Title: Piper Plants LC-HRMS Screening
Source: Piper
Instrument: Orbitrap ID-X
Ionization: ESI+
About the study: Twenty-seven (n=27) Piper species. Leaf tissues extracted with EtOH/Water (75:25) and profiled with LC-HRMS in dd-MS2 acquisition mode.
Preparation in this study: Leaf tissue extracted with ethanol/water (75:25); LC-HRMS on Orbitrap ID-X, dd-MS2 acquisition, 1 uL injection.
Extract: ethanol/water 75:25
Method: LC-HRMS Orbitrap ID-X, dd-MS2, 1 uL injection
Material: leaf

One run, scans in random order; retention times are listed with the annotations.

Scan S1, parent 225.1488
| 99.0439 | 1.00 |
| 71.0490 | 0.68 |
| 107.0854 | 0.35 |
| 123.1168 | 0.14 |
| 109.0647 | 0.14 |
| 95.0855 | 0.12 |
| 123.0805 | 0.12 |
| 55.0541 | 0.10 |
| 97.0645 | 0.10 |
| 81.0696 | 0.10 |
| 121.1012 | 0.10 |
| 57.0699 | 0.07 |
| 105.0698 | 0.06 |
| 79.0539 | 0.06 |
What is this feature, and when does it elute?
The ion is C13H21O3+. Estimated probability 1.00. Eluted at 5.6 min.
Peak formulas, by exact mass: 55.0541 C4H7+; 57.0699 C4H9+; 71.0490 C4H7O+; 79.0539 C6H7+; 81.0696 C6H9+; 95.0855 C7H11+; 97.0645 C6H9O+; 99.0439 C5H7O2+; 105.0698 C8H9+; 107.0854 C8H11+; 109.0647 C7H9O+; 121.1012 C9H13+; 123.0805 C8H11O+; 123.1168 C9H15+

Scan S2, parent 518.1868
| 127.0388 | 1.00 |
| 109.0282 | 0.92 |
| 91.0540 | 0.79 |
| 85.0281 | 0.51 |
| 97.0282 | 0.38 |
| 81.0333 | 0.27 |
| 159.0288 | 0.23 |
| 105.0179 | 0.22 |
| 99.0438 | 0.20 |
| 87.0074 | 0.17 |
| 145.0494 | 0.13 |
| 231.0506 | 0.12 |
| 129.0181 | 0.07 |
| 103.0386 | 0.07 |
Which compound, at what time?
Likely formula C22H28O13 ([M+NH4]+, ion C22H32NO13+). Estimated probability 0.99. Eluted at 5.5 min.
Peak formulas, by exact mass: 81.0333 C5H5O+; 85.0281 C4H5O2+; 87.0074 C3H3O3+; 91.0540 C7H7+; 97.0282 C5H5O2+; 99.0438 C5H7O2+; 103.0386 C4H7O3+; 105.0179 C3H5O4+; 109.0282 C6H5O2+; 127.0388 C6H7O3+; 129.0181 C5H5O4+; 145.0494 C6H9O4+; 159.0288 C6H7O5+

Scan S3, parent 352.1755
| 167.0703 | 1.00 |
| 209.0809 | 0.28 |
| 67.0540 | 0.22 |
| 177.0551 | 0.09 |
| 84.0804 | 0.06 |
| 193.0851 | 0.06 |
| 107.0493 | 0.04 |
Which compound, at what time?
Tentative composition C18H26NO6+. Estimated probability 0.71. Eluted at 6.0 min.
Peak formulas, by exact mass: 67.0540 C5H7+; 84.0804 C5H10N+; 107.0493 C7H7O+; 167.0703 C9H11O3+; 177.0551 C10H9O3+; 193.0851 C11H13O3+; 209.0809 C11H13O4+

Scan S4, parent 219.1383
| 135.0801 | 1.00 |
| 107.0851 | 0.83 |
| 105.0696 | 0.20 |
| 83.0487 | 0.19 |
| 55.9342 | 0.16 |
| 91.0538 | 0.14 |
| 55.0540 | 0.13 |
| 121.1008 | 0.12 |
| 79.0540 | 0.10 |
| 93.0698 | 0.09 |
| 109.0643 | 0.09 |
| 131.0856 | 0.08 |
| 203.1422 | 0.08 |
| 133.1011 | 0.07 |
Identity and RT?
The ion is C14H19O2+. Estimated probability 1.00. Eluted at 6.3 min.
Peak formulas, by exact mass: 55.0540 C4H7+; 79.0540 C6H7+; 83.0487 C5H7O+; 91.0538 C7H7+; 93.0698 C7H9+; 105.0696 C8H9+; 107.0851 C8H11+; 109.0643 C7H9O+; 121.1008 C9H13+ loss of C5H6O2; 131.0856 C10H11+ loss of C4H8O2; 133.1011 C10H13+ loss of C4H6O2; 135.0801 C9H11O+ loss of C5H8O

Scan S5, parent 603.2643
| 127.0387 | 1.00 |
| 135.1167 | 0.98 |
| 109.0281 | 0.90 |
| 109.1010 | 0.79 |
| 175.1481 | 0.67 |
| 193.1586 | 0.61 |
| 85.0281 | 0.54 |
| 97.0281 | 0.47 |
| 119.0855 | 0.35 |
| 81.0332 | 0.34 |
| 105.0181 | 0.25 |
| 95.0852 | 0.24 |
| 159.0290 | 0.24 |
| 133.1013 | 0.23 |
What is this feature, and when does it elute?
The ion is C28H43O14+. Estimated probability 0.95. Eluted at 6.5 min.
Peak formulas, by exact mass: 81.0332 C5H5O+; 85.0281 C4H5O2+; 95.0852 C7H11+; 97.0281 C5H5O2+; 105.0181 C3H5O4+; 109.0281 C6H5O2+; 109.1010 C8H13+; 119.0855 C9H11+; 127.0387 C6H7O3+; 133.1013 C10H13+; 135.1167 C10H15+; 159.0290 C6H7O5+; 175.1481 C13H19+; 193.1586 C13H21O+

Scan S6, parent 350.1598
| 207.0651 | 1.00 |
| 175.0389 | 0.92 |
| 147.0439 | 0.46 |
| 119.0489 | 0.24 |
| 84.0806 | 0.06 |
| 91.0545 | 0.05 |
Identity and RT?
The ion is C18H24NO6+. Class: Cinnamic acids and derivatives. Estimated probability 0.98. Eluted at 6.1 min.
Peak formulas, by exact mass: 84.0806 C5H10N+; 91.0545 C7H7+; 119.0489 C8H7O+; 147.0439 C9H7O2+; 175.0389 C10H7O3+; 207.0651 C11H11O4+

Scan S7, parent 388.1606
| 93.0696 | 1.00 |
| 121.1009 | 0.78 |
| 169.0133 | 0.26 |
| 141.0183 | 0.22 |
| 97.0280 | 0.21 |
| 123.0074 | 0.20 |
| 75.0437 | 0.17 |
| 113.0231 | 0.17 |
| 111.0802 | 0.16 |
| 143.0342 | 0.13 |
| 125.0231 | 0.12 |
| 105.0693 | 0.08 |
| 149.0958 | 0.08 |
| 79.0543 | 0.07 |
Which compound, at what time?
Likely formula C17H22O9 ([M+NH4]+, ion C17H26NO9+). Estimated probability 0.96. Eluted at 5.5 min.
Peak formulas, by exact mass: 75.0437 C3H7O2+; 79.0543 C6H7+; 93.0696 C7H9+; 97.0280 C5H5O2+; 105.0693 C8H9+; 111.0802 C7H11O+; 113.0231 C5H5O3+; 121.1009 C9H13+; 125.0231 C6H5O3+; 141.0183 C6H5O4+; 143.0342 C6H7O4+; 149.0958 C10H13O+; 169.0133 C7H5O5+

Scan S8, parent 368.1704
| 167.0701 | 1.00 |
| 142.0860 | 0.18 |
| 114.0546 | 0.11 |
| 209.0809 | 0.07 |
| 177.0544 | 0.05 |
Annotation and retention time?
The ion is C18H26NO7+. Estimated probability 0.99. Eluted at 5.6 min.
Peak formulas, by exact mass: 114.0546 C5H8NO2+; 142.0860 C7H12NO2+; 167.0701 C9H11O3+; 177.0544 C10H9O3+; 209.0809 C11H13O4+

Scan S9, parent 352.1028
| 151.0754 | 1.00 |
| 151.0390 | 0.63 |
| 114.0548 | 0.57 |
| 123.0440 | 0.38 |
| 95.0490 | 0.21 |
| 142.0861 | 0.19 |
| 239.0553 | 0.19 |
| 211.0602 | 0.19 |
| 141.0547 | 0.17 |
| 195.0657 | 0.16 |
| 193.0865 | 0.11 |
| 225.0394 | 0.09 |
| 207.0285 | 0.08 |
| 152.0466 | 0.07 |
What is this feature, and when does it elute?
The ion is C16H18NO8+. Estimated probability 0.98. Eluted at 6.6 min.
Peak formulas, by exact mass: 95.0490 C6H7O+; 114.0548 C5H8NO2+; 123.0440 C7H7O2+; 141.0547 C7H9O3+; 142.0861 C7H12NO2+; 151.0390 C8H7O3+; 151.0754 C9H11O2+; 193.0865 C11H13O3+; 195.0657 C10H11O4+; 207.0285 C10H7O5+; 211.0602 C10H11O5+; 225.0394 C10H9O6+; 239.0553 C11H11O6+

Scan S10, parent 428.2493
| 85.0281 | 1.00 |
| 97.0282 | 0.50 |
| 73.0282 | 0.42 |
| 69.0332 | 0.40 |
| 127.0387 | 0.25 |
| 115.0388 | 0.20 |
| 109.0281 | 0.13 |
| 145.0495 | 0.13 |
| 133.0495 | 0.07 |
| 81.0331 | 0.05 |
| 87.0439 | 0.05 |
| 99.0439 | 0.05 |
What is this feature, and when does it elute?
Likely formula C18H34O10 ([M+NH4]+, ion C18H38NO10+). Class: Fatty Acyls. Estimated probability 0.98. Eluted at 5.6 min.
Peak formulas, by exact mass: 69.0332 C4H5O+; 73.0282 C3H5O2+; 81.0331 C5H5O+; 85.0281 C4H5O2+; 87.0439 C4H7O2+; 97.0282 C5H5O2+; 99.0439 C5H7O2+; 109.0281 C6H5O2+; 115.0388 C5H7O3+; 127.0387 C6H7O3+; 133.0495 C5H9O4+; 145.0495 C6H9O4+
Possible structures for C18H34O10 [M+NH4]+ (probability): CCCCCCCOC1OC(COC2OCC(O)C(O)C2O)C(O)C(O)C1O (in silico): 0.20; not listed: 0.80

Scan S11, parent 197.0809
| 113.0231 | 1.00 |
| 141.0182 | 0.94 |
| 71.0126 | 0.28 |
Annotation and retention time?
Likely formula C10H12O4 ([M+H]+, ion C10H13O4+). Estimated probability 0.87. Eluted at 5.6 min.
Peak formulas, by exact mass: 71.0126 C3H3O2+; 113.0231 C5H5O3+ loss of C5H8O; 141.0182 C6H5O4+ loss of C4H8
Possible structures for C10H12O4 [M+H]+ (probability): CCOC1=CC(=O)C(OCC)=CC1=O: 0.39; 2,6-diethoxycyclohexa-2,5-diene-1,4-dione, CCOC1=CC(=O)C=C(OCC)C1=O: 0.12; 2,3-diethoxycyclohexa-2,5-diene-1,4-dione, CCOC1=C(OCC)C(=O)C=CC1=O: 0.07; 4,5-diethoxycyclohexa-3,5-diene-1,2-dione, CCOC1=CC(=O)C(=O)C=C1OCC: 0.05; not listed: 0.37

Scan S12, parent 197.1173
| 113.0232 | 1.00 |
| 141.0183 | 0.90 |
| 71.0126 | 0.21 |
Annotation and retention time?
The ion is C11H17O3+. Estimated probability 0.95. Eluted at 5.6 min.
Peak formulas, by exact mass: 71.0126 C3H3O2+; 113.0232 C5H5O3+ loss of C6H12
Possible structures for C11H16O3 [M+H]+ (probability): Hexyl 2-furoate, CCCCCCOC(=O)c1ccco1: 0.25; not listed: 0.75

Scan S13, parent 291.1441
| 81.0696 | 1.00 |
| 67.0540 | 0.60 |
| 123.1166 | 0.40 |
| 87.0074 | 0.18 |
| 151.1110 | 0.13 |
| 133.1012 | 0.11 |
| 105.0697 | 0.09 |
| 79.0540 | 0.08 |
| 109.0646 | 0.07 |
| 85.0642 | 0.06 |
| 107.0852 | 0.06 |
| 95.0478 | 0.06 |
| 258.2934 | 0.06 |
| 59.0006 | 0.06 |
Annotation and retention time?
Likely formula C13H22O7 ([M+H]+, ion C13H23O7+). Estimated probability 0.95. Eluted at 5.8 min.
Peak formulas, by exact mass: 67.0540 C5H7+; 79.0540 C6H7+; 81.0696 C6H9+; 85.0642 C5H9O+; 87.0074 C3H3O3+; 105.0697 C8H9+; 107.0852 C8H11+; 109.0646 C7H9O+; 123.1166 C9H15+; 133.1012 C10H13+; 151.1110 C10H15O+

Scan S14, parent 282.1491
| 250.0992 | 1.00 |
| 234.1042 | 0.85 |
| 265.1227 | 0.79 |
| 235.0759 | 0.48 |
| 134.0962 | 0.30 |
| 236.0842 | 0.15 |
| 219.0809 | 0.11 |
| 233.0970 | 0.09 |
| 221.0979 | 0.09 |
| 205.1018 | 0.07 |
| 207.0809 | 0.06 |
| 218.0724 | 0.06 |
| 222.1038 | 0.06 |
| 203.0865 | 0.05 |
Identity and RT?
Likely formula C18H19NO2 ([M+H]+, ion C18H20NO2+). Class: Aporphines. Estimated probability 0.98. Eluted at 6.0 min.
Peak formulas, by exact mass: 134.0962 C9H12N+; 207.0809 C15H11O+ loss of C3H9NO; 219.0809 C16H11O+ loss of C2H9NO; 234.1042 C17H14O+•; 250.0992 C17H14O2+•; 265.1227 C18H17O2+ loss of NH3
Possible structures for C18H19NO2 [M+H]+ (probability): N-Nornuciferine hydrochloride(4846-19-9 free base), COc1cc2c3c(c1OC)-c1ccccc1CC3NCC2: 0.30; not listed: 0.70

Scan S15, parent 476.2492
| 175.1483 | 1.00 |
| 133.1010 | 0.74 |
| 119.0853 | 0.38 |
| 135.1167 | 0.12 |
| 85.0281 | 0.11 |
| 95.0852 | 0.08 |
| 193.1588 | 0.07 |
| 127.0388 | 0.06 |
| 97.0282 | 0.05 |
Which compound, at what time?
Likely formula C22H34O10 ([M+NH4]+, ion C22H38NO10+). Estimated probability 0.98. Eluted at 6.0 min.
Peak formulas, by exact mass: 85.0281 C4H5O2+; 95.0852 C7H11+; 97.0282 C5H5O2+; 119.0853 C9H11+; 127.0388 C6H7O3+; 133.1010 C10H13+; 135.1167 C10H15+; 175.1483 C13H19+; 193.1588 C13H21O+
